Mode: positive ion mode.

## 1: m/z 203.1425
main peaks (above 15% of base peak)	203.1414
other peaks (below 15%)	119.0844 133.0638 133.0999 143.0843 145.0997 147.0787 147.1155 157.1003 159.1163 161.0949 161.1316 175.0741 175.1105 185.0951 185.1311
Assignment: Ion formula C14H19O+; adduct and structure open. (p = 1.00). Retention time: 568 s.
Fragment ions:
- 119.0844 = C9H11+ loss of C5H8O
- 133.0638 = C9H9O+ loss of C5H10
- 133.0999 = C10H13+ loss of C4H6O
- 143.0843 = C11H11+ loss of C3H8O
- 145.0997 = C11H13+ loss of C3H6O
- 147.0787 = C10H11O+ loss of C4H8
- 147.1155 = C11H15+ loss of C3H4O
- 157.1003 = C12H13+ loss of C2H6O
- 159.1163 = C12H15+ loss of C2H4O
- 161.0949 = C11H13O+ loss of C3H6
- 161.1316 = C12H17+ loss of C2H2O
- 175.1105 = C12H15O+ loss of C2H4
- 185.1311 = C14H17+ loss of H2O
- 203.1414 = precursor

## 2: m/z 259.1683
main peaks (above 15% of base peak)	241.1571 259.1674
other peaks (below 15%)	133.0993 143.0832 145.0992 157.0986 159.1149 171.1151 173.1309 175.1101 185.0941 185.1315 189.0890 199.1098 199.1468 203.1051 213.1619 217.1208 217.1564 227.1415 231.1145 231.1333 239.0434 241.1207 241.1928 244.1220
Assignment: Ion formula C17H23O2+; adduct and structure open. (p = 1.00). Retention time: 571 s.
Fragment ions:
- 185.1315 = C14H17+ loss of C3H6O2
- 199.1468 = C15H19+ loss of C2H4O2
- 203.1051 = C13H15O2+ loss of C4H8
- 227.1415 = C16H19O+ loss of CH4O
- 241.1571 = C17H21O+ loss of H2O
- 259.1674 = precursor

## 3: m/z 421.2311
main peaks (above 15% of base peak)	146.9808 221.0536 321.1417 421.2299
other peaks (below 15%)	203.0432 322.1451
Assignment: Ion C18H39NaO7P+, likely [M+Na]+ of C18H39O7P; structure open. (p = 1.00). Retention time: 574 s.
Structure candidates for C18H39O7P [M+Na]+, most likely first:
- Tri(butoxyethyl)phosphate, CCCCOCCOP(=O)(OCCOCCCC)OCCOCCCC: 17%
- none of these: 83%
Fragment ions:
- 146.9808 = C2H5NaO4P+
- 203.0432 = C6H13NaO4P+
- 221.0536 = C6H15NaO5P+
- 321.1417 = C12H27NaO6P+ loss of C6H12O
- 421.2299 = precursor

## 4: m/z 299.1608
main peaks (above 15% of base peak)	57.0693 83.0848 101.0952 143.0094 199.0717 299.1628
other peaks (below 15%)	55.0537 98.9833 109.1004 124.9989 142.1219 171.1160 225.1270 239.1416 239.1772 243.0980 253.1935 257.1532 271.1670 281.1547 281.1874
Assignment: Level 3: C12H27O6P | [M+H]+ | Bis(2-butoxyethyl) hydrogen phosphate or isomer | CCCCOCCOP(=O)(O)OCCOCCCC. Retention time: 574 s.
Fragment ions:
- 55.0537 = C4H7+
- 57.0693 = C4H9+
- 83.0848 = C6H11+
- 98.9833 = H4O4P+
- 101.0952 = C6H13O+ loss of C6H15O5P
- 143.0094 = C2H8O5P+ loss of C10H20O
- 199.0717 = C6H16O5P+ loss of C6H12O
- 243.0980 = C8H20O6P+ loss of C4H8
- 299.1628 = precursor

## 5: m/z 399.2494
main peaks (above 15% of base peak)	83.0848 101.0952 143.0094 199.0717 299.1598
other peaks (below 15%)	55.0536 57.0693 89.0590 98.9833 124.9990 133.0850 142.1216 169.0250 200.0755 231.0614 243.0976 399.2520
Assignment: [M+H]+, C18H39O7P, O(CCCC)CCOP(=O)(OCCOCCCC)OCCOCCCC, Tri(butoxyethyl)phosphate [level 2]. Retention time: 575 s.
Fragment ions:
- 57.0693 = C4H9+
- 83.0848 = C6H11+
- 98.9833 = H4O4P+
- 101.0952 = C6H13O+
- 124.9990 = C2H6O4P+
- 143.0094 = C2H8O5P+
- 199.0717 = C6H16O5P+
- 243.0976 = C8H20O6P+ loss of C10H20O
- 299.1598 = C12H28O6P+ loss of C6H12O
- 399.2520 = precursor

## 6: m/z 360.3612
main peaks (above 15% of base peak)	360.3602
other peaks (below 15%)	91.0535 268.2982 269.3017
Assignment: [M]+ of C25H46N: Cetalkonium, CCCCCCCCCCCCCCCC[N+](C)(C)Cc1ccccc1, or an isomer much like it. (p = 0.97). Retention time: 577 s.
Structure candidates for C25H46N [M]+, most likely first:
- Cetalkonium, CCCCCCCCCCCCCCCC[N+](C)(C)Cc1ccccc1: 97%
- none of these: 3%
Fragment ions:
- 91.0535 = C7H7+
- 268.2982 = C18H38N+ loss of C7H8
- 360.3602 = precursor

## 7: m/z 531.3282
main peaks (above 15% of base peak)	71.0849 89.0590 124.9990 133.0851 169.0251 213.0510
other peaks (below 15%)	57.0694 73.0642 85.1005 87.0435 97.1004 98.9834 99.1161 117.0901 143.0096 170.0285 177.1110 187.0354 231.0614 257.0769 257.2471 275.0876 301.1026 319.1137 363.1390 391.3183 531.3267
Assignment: Ion C24H52O10P+, likely [M+H]+ of C24H51O10P; structure open. (p = 0.97). Retention time: 579 s.
Structure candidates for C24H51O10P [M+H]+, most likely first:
- CCCCCCCCCCCCOCCOCCOCCOCCOCCOCCOP(=O)(O)O (in silico): 21%
- none of these: 79%
Fragment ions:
- 57.0694 = C4H9+
- 71.0849 = C5H11+
- 85.1005 = C6H13+
- 89.0590 = C4H9O2+
- 124.9990 = C2H6O4P+
- 133.0851 = C6H13O3+
- 169.0251 = C4H10O5P+
- 177.1110 = C8H17O4+
- 213.0510 = C6H14O6P+
- 231.0614 = C6H16O7P+
- 257.0769 = C8H18O7P+
- 275.0876 = C8H20O8P+
- 301.1026 = C10H22O8P+
- 319.1137 = C10H24O9P+
- 363.1390 = C12H28O10P+ loss of C12H24
- 531.3267 = precursor

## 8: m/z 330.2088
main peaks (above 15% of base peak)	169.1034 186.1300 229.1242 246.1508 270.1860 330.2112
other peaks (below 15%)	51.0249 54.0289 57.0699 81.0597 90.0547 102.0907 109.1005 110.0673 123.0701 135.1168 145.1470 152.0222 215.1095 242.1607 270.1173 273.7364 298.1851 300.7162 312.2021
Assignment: Ion C17H32NO3S+, likely [M+H]+ of C17H31NO3S; structure open. Class: Carboxylic acids and derivatives. (p = 0.91). Retention time: 580 s.
Fragment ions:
- 57.0699 = C4H9+
- 90.0547 = C3H8NO2+
- 135.1168 = C10H15+ loss of C7H17NO3S
- 169.1034 = C10H17S+ loss of C7H15NO3
- 186.1300 = C10H20NS+ loss of C7H12O3
- 215.1095 = C11H19O2S+ loss of C6H13NO
- 229.1242 = C12H21O2S+ loss of C5H11NO
- 246.1508 = C12H24NO2S+ loss of C5H8O
- 270.1860 = C15H28NOS+ loss of C2H4O2
- 330.2112 = precursor

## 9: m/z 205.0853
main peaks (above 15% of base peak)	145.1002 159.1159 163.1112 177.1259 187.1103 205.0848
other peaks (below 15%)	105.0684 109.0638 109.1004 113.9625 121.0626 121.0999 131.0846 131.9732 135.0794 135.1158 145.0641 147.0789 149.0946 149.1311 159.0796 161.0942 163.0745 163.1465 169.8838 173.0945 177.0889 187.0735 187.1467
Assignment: Ion formula C12H13O3+; adduct and structure open. Possibly formed in the source. (p = 0.99). Retention time: 583 s.
Fragment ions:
- 105.0684 = C8H9+ loss of C4H4O3
- 109.0638 = C7H9O+ loss of C5H4O2
- 121.0999 = C9H13+ loss of C3O3
- 131.0846 = C10H11+ loss of C2H2O3
- 135.0794 = C9H11O+ loss of C3H2O2
- 145.0641 = C10H9O+ loss of C2H4O2
- 147.0789 = C10H11O+ loss of C2H2O2
- 149.0946 = C10H13O+ loss of C2O2
- 159.0796 = C11H11O+ loss of CH2O2
- 161.0942 = C11H13O+ loss of CO2
- 163.0745 = C10H11O2+ loss of C2H2O
- 177.0889 = C11H13O2+ loss of CO
- 187.0735 = C12H11O2+ loss of H2O
- 205.0848 = precursor

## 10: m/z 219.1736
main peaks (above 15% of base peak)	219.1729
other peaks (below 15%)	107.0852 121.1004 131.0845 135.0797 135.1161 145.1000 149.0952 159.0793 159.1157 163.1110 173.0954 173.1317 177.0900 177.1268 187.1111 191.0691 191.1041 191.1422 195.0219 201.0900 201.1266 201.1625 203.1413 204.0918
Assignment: Ion formula C15H23O+; adduct and structure open. (p = 1.00). Retention time: 585 s.
Structure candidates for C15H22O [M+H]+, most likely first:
- Nootkatone, C=C(C)C1CCC2=CC(=O)CC(C)C2(C)C1: 4%
- C=C(C)C1CC2(C)C(=O)C3(C)CCC2C1C3: 4%
- Eremophilone, C=C(C)C1CC(=O)C2=CCCC(C)C2(C)C1: 3%
- none of these: 89%
Fragment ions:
- 107.0852 = C8H11+ loss of C7H12O
- 121.1004 = C9H13+ loss of C6H10O
- 131.0845 = C10H11+ loss of C5H12O
- 135.0797 = C9H11O+ loss of C6H12
- 135.1161 = C10H15+ loss of C5H8O
- 145.1000 = C11H13+ loss of C4H10O
- 149.0952 = C10H13O+ loss of C5H10
- 159.1157 = C12H15+ loss of C3H8O
- 163.1110 = C11H15O+ loss of C4H8
- 173.1317 = C13H17+ loss of C2H6O
- 177.1268 = C12H17O+ loss of C3H6
- 191.1422 = C13H19O+ loss of C2H4
- 201.1625 = C15H21+ loss of H2O
- 203.1413 = C14H19O+ loss of CH4
- 219.1729 = precursor

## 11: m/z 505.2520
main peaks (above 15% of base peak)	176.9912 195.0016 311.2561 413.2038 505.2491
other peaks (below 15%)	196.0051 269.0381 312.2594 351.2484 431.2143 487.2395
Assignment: Lipid LPG 16:1 (C22H43O9P, [M+Na]+); chains and positions are not fixed. (p = 0.99). Retention time: 593 s.
Fragment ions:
- 176.9912 = C3H7NaO5P+
- 195.0016 = C3H9NaO6P+
- 269.0381 = C6H15NaO8P+
- 311.2561 = C19H35O3+ loss of C3H8NaO6P
- 351.2484 = C19H36NaO4+ loss of C3H7O5P
- 413.2038 = C19H35NaO6P+ loss of C3H8O3
- 431.2143 = C19H37NaO7P+ loss of C3H6O2
- 487.2395 = C22H41NaO8P+ loss of H2O
- 505.2491 = precursor

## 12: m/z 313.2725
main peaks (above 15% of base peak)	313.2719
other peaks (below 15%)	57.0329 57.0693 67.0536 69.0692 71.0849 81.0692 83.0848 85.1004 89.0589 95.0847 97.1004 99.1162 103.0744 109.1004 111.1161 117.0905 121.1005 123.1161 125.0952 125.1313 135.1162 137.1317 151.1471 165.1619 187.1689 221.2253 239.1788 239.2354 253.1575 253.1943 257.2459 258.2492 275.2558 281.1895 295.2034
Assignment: Ion formula C19H37O3+; adduct and structure open. (p = 1.00). Retention time: 599 s.
Fragment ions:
- 57.0329 = C3H5O+
- 57.0693 = C4H9+
- 67.0536 = C5H7+
- 69.0692 = C5H9+
- 71.0849 = C5H11+
- 81.0692 = C6H9+
- 83.0848 = C6H11+
- 85.1004 = C6H13+
- 95.0847 = C7H11+
- 97.1004 = C7H13+
- 99.1162 = C7H15+
- 103.0744 = C5H11O2+
- 109.1004 = C8H13+
- 111.1161 = C8H15+
- 117.0905 = C6H13O2+ loss of C13H24O
- 121.1005 = C9H13+ loss of C10H24O3
- 123.1161 = C9H15+ loss of C10H22O3
- 125.0952 = C8H13O+ loss of C11H24O2
- 125.1313 = C9H17+ loss of C10H20O3
- 135.1162 = C10H15+ loss of C9H22O3
- 137.1317 = C10H17+ loss of C9H20O3
- 151.1471 = C11H19+ loss of C8H18O3
- 165.1619 = C12H21+ loss of C7H16O3
- 187.1689 = C11H23O2+ loss of C8H14O
- 221.2253 = C16H29+ loss of C3H8O3
- 239.2354 = C16H31O+ loss of C3H6O2
- 257.2459 = C16H33O2+ loss of C3H4O
- 275.2558 = C16H35O3+ loss of C3H2
- 313.2719 = precursor

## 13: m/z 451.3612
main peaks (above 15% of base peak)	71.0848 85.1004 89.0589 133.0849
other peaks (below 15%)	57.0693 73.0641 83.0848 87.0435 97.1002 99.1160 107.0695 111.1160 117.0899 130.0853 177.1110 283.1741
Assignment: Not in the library, but it fragments like Laureth-5 (CCCCCCCCCCCCOCCOCCOCCOCCOCCO) offset by +44.0262 = +C2H4O. Ion C24H51O7+, neutral C24H50O7. Treat the relationship as a lead only. Retention time: 609 s.
Fragment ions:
- 57.0693 = C4H9+
- 71.0848 = C5H11+
- 73.0641 = C4H9O+
- 83.0848 = C6H11+
- 85.1004 = C6H13+
- 87.0435 = C4H7O2+
- 97.1002 = C7H13+
- 99.1160 = C7H15+
- 111.1160 = C8H15+
- 117.0899 = C6H13O2+
- 283.1741 = C12H27O7+ loss of C12H24

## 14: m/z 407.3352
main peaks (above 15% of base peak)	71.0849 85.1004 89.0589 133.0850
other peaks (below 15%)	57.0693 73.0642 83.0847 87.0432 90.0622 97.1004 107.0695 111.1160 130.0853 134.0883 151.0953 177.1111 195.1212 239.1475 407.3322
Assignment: C22H46O6, seen as [M+H]+. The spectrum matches Laureth-5, CCCCCCCCCCCCOCCOCCOCCOCCOCCO (MSI level 2). The spectrum does not place double bonds or branches. Retention time: 609 s.
Fragment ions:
- 57.0693 = C4H9+
- 71.0849 = C5H11+
- 73.0642 = C4H9O+
- 83.0847 = C6H11+
- 85.1004 = C6H13+
- 87.0432 = C4H7O2+
- 97.1004 = C7H13+
- 111.1160 = C8H15+
- 151.0953 = C6H15O4+
- 195.1212 = C8H19O5+
- 239.1475 = C10H23O6+ loss of C12H24
- 407.3322 = precursor

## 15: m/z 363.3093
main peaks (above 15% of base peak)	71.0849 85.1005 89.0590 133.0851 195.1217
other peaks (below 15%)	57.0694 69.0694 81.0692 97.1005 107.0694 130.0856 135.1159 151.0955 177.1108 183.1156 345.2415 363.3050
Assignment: Level 3: C20H42O5 | [M+H]+ | 3,6,9,12-Tetraoxatetracosan-1-ol or isomer | CCCCCCCCCCCCOCCOCCOCCOCCO The spectrum does not place double bonds or branches. Retention time: 611 s.
Fragment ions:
- 57.0694 = C4H9+
- 69.0694 = C5H9+
- 71.0849 = C5H11+
- 85.1005 = C6H13+
- 97.1005 = C7H13+
- 107.0694 = C4H11O3+
- 151.0955 = C6H15O4+
- 195.1217 = C8H19O5+ loss of C12H24
- 363.3050 = precursor

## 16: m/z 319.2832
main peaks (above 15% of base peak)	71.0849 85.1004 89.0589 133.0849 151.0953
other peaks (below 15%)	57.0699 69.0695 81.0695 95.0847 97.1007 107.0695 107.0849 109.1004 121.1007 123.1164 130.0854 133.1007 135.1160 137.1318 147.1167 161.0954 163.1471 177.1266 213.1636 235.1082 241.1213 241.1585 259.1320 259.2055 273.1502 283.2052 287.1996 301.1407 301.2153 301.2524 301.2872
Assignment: Tentative: Triethylene Glycol Monododecyl Ether (C18H38O4, [M+H]+), CCCCCCCCCCCCOCCOCCOCCO, or a close isomer. The spectrum does not place double bonds or branches. Retention time: 611 s.
Fragment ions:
- 57.0699 = C4H9+
- 71.0849 = C5H11+
- 85.1004 = C6H13+
- 97.1007 = C7H13+
- 107.0695 = C4H11O3+
- 151.0953 = C6H15O4+ loss of C12H24

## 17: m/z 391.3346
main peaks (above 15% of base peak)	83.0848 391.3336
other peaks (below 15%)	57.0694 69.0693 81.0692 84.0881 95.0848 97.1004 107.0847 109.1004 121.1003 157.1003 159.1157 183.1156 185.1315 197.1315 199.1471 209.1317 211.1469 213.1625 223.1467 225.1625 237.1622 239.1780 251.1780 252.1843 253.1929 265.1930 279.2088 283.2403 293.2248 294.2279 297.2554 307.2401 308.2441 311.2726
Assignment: Ion formula C29H43+; adduct and structure open. (p = 0.99). Retention time: 626 s.
Structure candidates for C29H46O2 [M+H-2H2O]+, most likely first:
- CCC(C=CC(C)C1CC=C2C3=C(CCC21C)C1(C)CCC(O)CC1(O)CC3)C(C)C: 10%
- none of these: 90%
Fragment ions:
- 57.0694 = C4H9+
- 69.0693 = C5H9+
- 81.0692 = C6H9+
- 83.0848 = C6H11+
- 95.0848 = C7H11+
- 97.1004 = C7H13+
- 107.0847 = C8H11+
- 109.1004 = C8H13+
- 121.1003 = C9H13+
- 157.1003 = C12H13+
- 159.1157 = C12H15+
- 183.1156 = C14H15+
- 185.1315 = C14H17+
- 197.1315 = C15H17+ loss of C14H26
- 199.1471 = C15H19+ loss of C14H24
- 209.1317 = C16H17+ loss of C13H26
- 211.1469 = C16H19+ loss of C13H24
- 213.1625 = C16H21+ loss of C13H22
- 223.1467 = C17H19+ loss of C12H24
- 225.1625 = C17H21+ loss of C12H22
- 237.1622 = C18H21+ loss of C11H22
- 239.1780 = C18H23+ loss of C11H20
- 251.1780 = C19H23+ loss of C10H20
- 253.1929 = C19H25+ loss of C10H18
- 265.1930 = C20H25+ loss of C9H18
- 279.2088 = C21H27+ loss of C8H16
- 283.2403 = C21H31+ loss of C8H12
- 293.2248 = C22H29+ loss of C7H14
- 297.2554 = C22H33+ loss of C7H10
- 307.2401 = C23H31+ loss of C6H12
- 391.3336 = precursor

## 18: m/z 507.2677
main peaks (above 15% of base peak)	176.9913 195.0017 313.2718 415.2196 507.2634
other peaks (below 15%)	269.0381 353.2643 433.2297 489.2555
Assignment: Lipid LPG 16:0 (C22H45O9P, [M+Na]+); chains and positions are not fixed. (p = 0.93). Retention time: 627 s.
Fragment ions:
- 176.9913 = C3H7NaO5P+
- 195.0017 = C3H9NaO6P+
- 269.0381 = C6H15NaO8P+
- 313.2718 = C19H37O3+ loss of C3H8NaO6P
- 353.2643 = C19H38NaO4+ loss of C3H7O5P
- 415.2196 = C19H37NaO6P+ loss of C3H8O3
- 433.2297 = C19H39NaO7P+ loss of C3H6O2
- 489.2555 = C22H43NaO8P+ loss of H2O
- 507.2634 = precursor

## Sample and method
Source given for the study: environmental samples
MS platform: LTQ Orbitrap Elite
Study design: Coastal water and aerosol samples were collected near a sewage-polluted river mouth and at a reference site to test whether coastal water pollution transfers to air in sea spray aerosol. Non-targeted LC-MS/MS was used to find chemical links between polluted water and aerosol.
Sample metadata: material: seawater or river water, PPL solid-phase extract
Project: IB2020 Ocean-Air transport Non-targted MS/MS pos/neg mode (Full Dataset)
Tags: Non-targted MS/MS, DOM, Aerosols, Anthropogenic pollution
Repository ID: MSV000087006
